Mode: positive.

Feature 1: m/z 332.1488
Major, >10%: 105.0334 [C7H5O+], 149.0595 [C9H9O2+], 150.0625. Minor, <10%: 106.0372, 160.9919.
ID: Ion formula C18H22NO5+; adduct and structure open. This ion alone may not settle the call. RT = 5.6 min

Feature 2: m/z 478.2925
Major, >10%: 98.9794, 306.2804 [C20H36NO+], 337.2724 [C21H37O3+], 338.2871. Minor, <10%: 95.0869 [C7H11+], 105.0645, 121.0986, 153.0934, 155.0110 [C3H8O5P+], 161.1305, 179.1482, 244.2190, 263.2324, 321.2729.
ID: Level 3: LPE 18:2 | C23H44NO7P | [M+H]+. RT = 5.8 min

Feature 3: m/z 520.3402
Major, >10%: 104.1071 [C5H14NO+], 124.9998 [C2H6O4P+], 184.0736 [C5H15NO4P+]. Minor, <10%: 185.0727, 520.3374 [precursor].
ID: lysophosphatidylcholine; LPC 18:2; C26H50NO7P; [M+H]+. Double-bond position and branching are not determined. RT = 5.9 min

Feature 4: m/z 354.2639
Major, >10%: 121.1014 [C9H13+], 136.1118 [C9H14N+], 165.0965, 182.1187 [C10H16NO2+], 200.1268 [C10H18NO3+], 312.2526 [C18H34NO3+]. Minor, <10%: 109.0640 [C7H9O+], 137.0948, 188.1099, 201.1308, 224.1278 [C12H18NO3+], 289.1402, 294.2455, 313.2586.
ID: Ion formula C20H36NO4+; adduct and structure open. RT = 6.1 min

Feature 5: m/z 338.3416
Major, >10%: 256.2629 [C16H34NO+], 257.2649, 338.3389 [precursor].
ID: C22H44NO+; most likely C22H43NO as [M+H]+. No structure assigned. Likely class: Fatty Acyls. RT = 8.3 min.
Chance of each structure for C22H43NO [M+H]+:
  N-cyclohexylhexadecanamide, CCCCCCCCCCCCCCCC(=O)NC1CCCCC1: 0.58
  something else: 0.42

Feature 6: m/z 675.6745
Major, >10%: 184.1713, 303.3009 [C17H39N2O2+], 321.3146 [C22H41O+], 322.3214, 338.3427 [C22H44NO+], 339.3445. Minor, <10%: 97.0996, 109.0995, 111.1139, 114.0902 [C6H12NO+], 135.1171 [C10H15+], 177.1623, 198.1857 [C12H24NO+], 304.3080.
ID: Ion formula C44H87N2O2+; adduct and structure open. Likely class: Fatty Acyls. RT = 8.5 min

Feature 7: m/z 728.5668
Major, >10%: 259.2433 [C19H31+], 272.2585 [C16H34NO2+], 276.2677 [C19H34N+], 277.2703, 530.4901. Minor, <10%: 294.2781 [C19H36NO+], 338.3024, 350.3033 [C22H40NO2+], 368.3117, 369.3249, 531.4985 [C32H67O5+], 532.5037, 548.5045 [C35H66NO3+], 710.5576 [C41H76NO8+].
ID: [M+H]+ of HexCer 35:2;O3, C41H77NO9. RT = 8.8 min

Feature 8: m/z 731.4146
Major, >10%: 107.0490 [C7H7O+], 145.0980 [C6H13N2O2+], 149.0590, 163.1114, 164.1136, 205.1251 [C13H16FN+•], 254.2580 [C15H32N3+], 279.1361, 282.2867, 391.2714 [C19H32FN8+], 527.3077, 563.2288 [C31H28FN8O2+], 569.2988, 651.5276.
ID: Level 4: C43H52FN8O2+. RT = 9.8 min

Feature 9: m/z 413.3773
Major, >10%: 95.0900, 97.0646 [C6H9O+], 105.0706 [C8H9+], 107.0882, 109.0642 [C7H9O+], 110.0709, 163.1127 [C11H15O+], 231.1675, 255.2042, 395.3656 [C29H47+], 396.3747 [C29H48+•], 413.3717. Minor, <10%: 143.0904, 329.1572.
ID: Ion formula C29H49O+; adduct and structure open. Likely class: Steroids and steroid derivatives. RT = 9.9 min.
Chance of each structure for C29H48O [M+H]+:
  CCC1CC2=CC(=O)CCC2(C)C2CCC3(C)C(C(C)CCCC(C)C)CCC3C12: 0.13
  CC(C)CCCC(C)C1CCC2C3C(CCC12C)C1(C)CCC(=O)C=C1CC3(C)C: 0.09
  CC(C)C(C)CCC(C)C1CCC2C3C(C)CC4=CC(=O)CCC4(C)C3CCC12C: 0.05
  something else: 0.73

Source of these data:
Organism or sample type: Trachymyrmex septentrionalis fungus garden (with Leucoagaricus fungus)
Mass spectrometer: maXis
Health: healthy
Setting: Florida (colony collection site)
Material: fungus garden
Extract: dichloromethane-methanol 2:1
Latitude and longitude as deposited: 30.34 N, 84.25 W
Method: UPLC C18 reversed phase, maXis Q-TOF, ESI positive
Title: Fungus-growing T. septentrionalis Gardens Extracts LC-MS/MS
